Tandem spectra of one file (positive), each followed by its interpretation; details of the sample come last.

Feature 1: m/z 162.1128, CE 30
162.1128 | 999 [C7H16NO3+ precursor]
103.0392 | 164 [C4H7O3+ loss of C3H9N]
102.0916 | 37 [C5H12NO+ loss of C2H4O2]
85.0286 | 26 [C4H5O2+ loss of C3H11NO]
60.0811 | 134 [C3H10N+ loss of C4H6O3]
-> Ion formula C7H16NO3+; adduct and structure open. (p = 1.00). Eluted at 471 s.

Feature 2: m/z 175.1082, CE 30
175.1083 | 89 [C7H15N2O3+ precursor]
157.0974 | 28 [C7H13N2O2+ loss of H2O]
129.1025 | 999 [C6H13N2O+ loss of CH2O2]
118.0865 | 965 [C5H12NO2+ loss of C2H3NO]
72.0810 | 973 [C4H10N+ loss of C3H5NO3]
-> Neutral formula C7H14N2O3 ([M+H]+); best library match Gly-Val, SMILES CC(C)C(N=C(O)CN)C(=O)O. The isomer CC(CC(N)=O)NC(C)C(=O)O fits about as well. Eluted at 483 s.

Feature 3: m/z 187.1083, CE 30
187.1083 | 273 [C8H15N2O3+ precursor]
70.0653 | 999 [C4H8N+ loss of C4H7NO3]
-> Ion C8H15N2O3+, likely [M+H]+ of C8H14N2O3; structure open. (p = 0.95). Eluted at 482 s.
Possible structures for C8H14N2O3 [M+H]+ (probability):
- Alanyl-proline, CC(N)C(=O)N1CCCC1C(=O)O (0.12)
- Methyl prolylglycinate, COC(=O)CNC(=O)C1CCCN1 (0.05)
- none of these (0.83)

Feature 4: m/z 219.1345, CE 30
219.1348 | 48 [C9H19N2O4+ precursor]
141.0009 | 52
95.0494 | 40
86.0966 | 999 [C5H12N+ loss of C4H7NO4]
-> Ion formula C9H19N2O4+; adduct and structure open. Likely class: Carboxylic acids and derivatives. Possibly formed in the source. (p = 1.00). Eluted at 481 s.

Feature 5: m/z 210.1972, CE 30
210.1998 | 51
167.1546 | 109 [C10H19N2+ loss of C2H5N]
141.0007 | 24
139.1234 | 999 [C8H15N2+ loss of C4H9N]
111.0919 | 64 [C6H11N2+ loss of C6H13N]
100.1123 | 112 [C6H14N+ loss of C6H10N2]
98.0967 | 44 [C6H12N+ loss of C6H12N2]
97.0763 | 47 [C5H9N2+ loss of C7H15N]
72.0810 | 87 [C4H10N+ loss of C8H14N2]
-> Ion formula C12H24N3+; adduct and structure open. (p = 0.98). Eluted at 484 s.

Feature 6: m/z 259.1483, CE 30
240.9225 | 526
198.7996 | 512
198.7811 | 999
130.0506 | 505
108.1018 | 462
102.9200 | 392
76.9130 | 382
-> Unassigned. Eluted at 480 s.

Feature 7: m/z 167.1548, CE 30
167.1548 | 999 [C10H19N2+ precursor]
152.1316 | 19
139.1233 | 40 [C8H15N2+ loss of C2H4]
138.1157 | 8
126.1282 | 9 [C8H16N+ loss of C2H3N]
125.1077 | 205 [C7H13N2+ loss of C3H6]
124.1124 | 33 [C8H14N+ loss of C2H5N]
123.0919 | 6
122.0969 | 36 [C8H12N+ loss of C2H7N]
96.0812 | 7
72.0813 | 6
70.0653 | 7
-> Ion formula C10H19N2+; adduct and structure open. (p = 1.00). Eluted at 480 s.

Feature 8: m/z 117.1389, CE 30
117.1384 | 183 [C6H17N2+ precursor]
102.0508 | 39
100.1124 | 999 [C6H14N+ loss of NH3]
73.9363 | 41
73.0843 | 257
72.0809 | 431 [C4H10N+ loss of C2H7N]
71.0687 | 48
58.0655 | 725 [C3H8N+ loss of C3H9N]
-> Ion C6H17N2+, likely [M+H]+ of C6H16N2; structure open. Likely class: Organonitrogen compounds. (p = 0.98). Eluted at 478 s.

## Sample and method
Sample origin: Homo sapiens
Instrument: Thermo Q Exactive Plus Orbitrap
Sample: material: jejunum lumen supernatant; time: time point 3; method: HILIC, positive mode; factor: Time point 3
Dataset: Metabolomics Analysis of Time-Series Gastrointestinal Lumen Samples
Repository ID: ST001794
